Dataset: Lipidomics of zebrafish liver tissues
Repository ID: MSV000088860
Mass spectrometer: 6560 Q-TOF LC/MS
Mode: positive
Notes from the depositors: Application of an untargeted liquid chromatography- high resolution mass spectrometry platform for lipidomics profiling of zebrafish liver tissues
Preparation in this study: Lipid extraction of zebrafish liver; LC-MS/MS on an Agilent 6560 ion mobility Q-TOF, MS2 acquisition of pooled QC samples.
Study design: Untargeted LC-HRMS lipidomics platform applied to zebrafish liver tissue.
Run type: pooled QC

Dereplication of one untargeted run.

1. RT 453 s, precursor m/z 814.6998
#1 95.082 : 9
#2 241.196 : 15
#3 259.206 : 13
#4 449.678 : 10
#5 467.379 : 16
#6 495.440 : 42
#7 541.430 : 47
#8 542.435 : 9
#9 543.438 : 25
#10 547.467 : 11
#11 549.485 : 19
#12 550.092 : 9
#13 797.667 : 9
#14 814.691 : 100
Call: Composition C51H92NO6+; not identified further. Class: Glycerolipids.
Fragment ions: m/z 241.196 C18H25+; m/z 259.206 C18H27O+; m/z 495.440 C31H59O4+; m/z 543.438 C35H59O4+; m/z 549.485 C35H65O4+; m/z 797.667 C51H89O6+ (NH3 lost); m/z 814.691 C51H92NO6+ (precursor)

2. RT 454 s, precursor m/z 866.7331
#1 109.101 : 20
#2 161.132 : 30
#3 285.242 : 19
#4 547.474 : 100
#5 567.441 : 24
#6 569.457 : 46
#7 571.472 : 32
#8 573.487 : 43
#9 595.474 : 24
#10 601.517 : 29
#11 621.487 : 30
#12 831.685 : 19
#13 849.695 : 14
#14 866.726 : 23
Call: Composition C55H96NO6+; not identified further. Class: Glycerolipids.
Fragment ions: m/z 109.101 C8H13+; m/z 161.132 C12H17+; m/z 285.242 C17H33O3+; m/z 567.441 C37H59O4+; m/z 569.457 C37H61O4+; m/z 571.472 C37H63O4+; m/z 573.487 C37H65O4+; m/z 595.474 C39H63O4+; m/z 601.517 C39H69O4+; m/z 621.487 C41H65O4+; m/z 831.685 C55H91O5+ (H2O + NH3 lost); m/z 849.695 C55H93O6+ (NH3 lost); m/z 866.726 C55H96NO6+ (precursor)

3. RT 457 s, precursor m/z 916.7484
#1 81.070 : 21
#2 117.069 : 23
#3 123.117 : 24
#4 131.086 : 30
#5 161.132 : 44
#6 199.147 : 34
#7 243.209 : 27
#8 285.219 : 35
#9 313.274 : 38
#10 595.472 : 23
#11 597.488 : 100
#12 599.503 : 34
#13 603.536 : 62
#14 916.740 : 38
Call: triacylglycerol; TG 56:10; C59H94O6; [M+NH4]+.
Fragment ions: m/z 81.070 C6H9+; m/z 117.069 C9H9+; m/z 123.117 C9H15+; m/z 131.086 C10H11+; m/z 161.132 C12H17+; m/z 199.147 C15H19+; m/z 243.209 C18H27+; m/z 313.274 C19H37O3+; m/z 595.472 C39H63O4+; m/z 597.488 C39H65O4+; m/z 599.503 C39H67O4+; m/z 603.536 C39H71O4+; m/z 916.740 C59H98NO6+ (precursor)

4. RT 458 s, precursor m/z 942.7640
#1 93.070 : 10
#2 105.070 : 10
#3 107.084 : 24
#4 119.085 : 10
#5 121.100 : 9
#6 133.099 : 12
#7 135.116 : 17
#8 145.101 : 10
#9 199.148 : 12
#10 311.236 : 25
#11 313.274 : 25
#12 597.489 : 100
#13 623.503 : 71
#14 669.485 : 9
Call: [M+NH4]+ of TG 58:11, C61H96O6 (rule-based lipid annotation).
Fragment ions: m/z 93.070 C7H9+; m/z 105.070 C8H9+; m/z 119.085 C9H11+; m/z 121.100 C9H13+; m/z 135.116 C10H15+; m/z 145.101 C11H13+; m/z 199.148 C15H19+; m/z 311.236 C22H31O+; m/z 313.274 C19H37O3+; m/z 597.489 C39H65O4+; m/z 623.503 C41H67O4+; m/z 669.485 C45H65O4+

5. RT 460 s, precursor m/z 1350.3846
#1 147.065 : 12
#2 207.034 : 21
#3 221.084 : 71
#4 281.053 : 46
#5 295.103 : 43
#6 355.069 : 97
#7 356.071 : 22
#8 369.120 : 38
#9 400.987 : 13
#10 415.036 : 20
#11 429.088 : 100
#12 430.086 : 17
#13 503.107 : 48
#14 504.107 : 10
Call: Not annotated.

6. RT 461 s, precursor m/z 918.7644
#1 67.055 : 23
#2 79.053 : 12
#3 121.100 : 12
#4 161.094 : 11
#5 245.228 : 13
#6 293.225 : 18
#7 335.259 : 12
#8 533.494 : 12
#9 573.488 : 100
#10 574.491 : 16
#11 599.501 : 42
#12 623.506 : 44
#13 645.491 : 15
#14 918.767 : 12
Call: [M+NH4]+ of TG 56:9, C59H96O6 (rule-based lipid annotation).
Fragment ions: m/z 67.055 C5H7+; m/z 79.053 C6H7+; m/z 121.100 C9H13+; m/z 293.225 C22H29+; m/z 335.259 C21H35O3+; m/z 533.494 C35H65O3+; m/z 573.488 C37H65O4+; m/z 599.501 C39H67O4+; m/z 623.506 C41H67O4+; m/z 645.491 C43H65O4+

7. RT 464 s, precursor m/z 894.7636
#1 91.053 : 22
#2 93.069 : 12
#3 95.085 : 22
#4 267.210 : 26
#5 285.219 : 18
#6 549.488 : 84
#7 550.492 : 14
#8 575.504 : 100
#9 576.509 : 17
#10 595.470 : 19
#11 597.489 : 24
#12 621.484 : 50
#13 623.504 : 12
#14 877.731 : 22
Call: Lipid: TG 54:7 (C57H96O6, [M+NH4]+).
Fragment ions: m/z 93.069 C7H9+; m/z 95.085 C7H11+; m/z 267.210 C20H27+; m/z 285.219 C20H29O+; m/z 549.488 C35H65O4+; m/z 575.504 C37H67O4+; m/z 595.470 C39H63O4+; m/z 597.489 C39H65O4+; m/z 621.484 C41H65O4+; m/z 623.504 C41H67O4+; m/z 877.731 C57H97O6+ (NH3 lost)

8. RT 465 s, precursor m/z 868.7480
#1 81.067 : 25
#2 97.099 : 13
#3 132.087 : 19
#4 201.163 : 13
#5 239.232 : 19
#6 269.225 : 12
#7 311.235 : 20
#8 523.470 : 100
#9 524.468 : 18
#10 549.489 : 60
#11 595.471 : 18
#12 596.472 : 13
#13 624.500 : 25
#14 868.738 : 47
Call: Composition C55H98NO6+; not identified further. Class: Glycerolipids.
Fragment ions: m/z 201.163 C15H21+; m/z 269.225 C20H29+; m/z 311.235 C22H31O+; m/z 523.470 C33H63O4+; m/z 524.468 C32H62NO4+; m/z 549.489 C35H65O4+; m/z 595.471 C39H63O4+; m/z 624.500 C40H66NO4+; m/z 868.738 C55H98NO6+ (precursor)
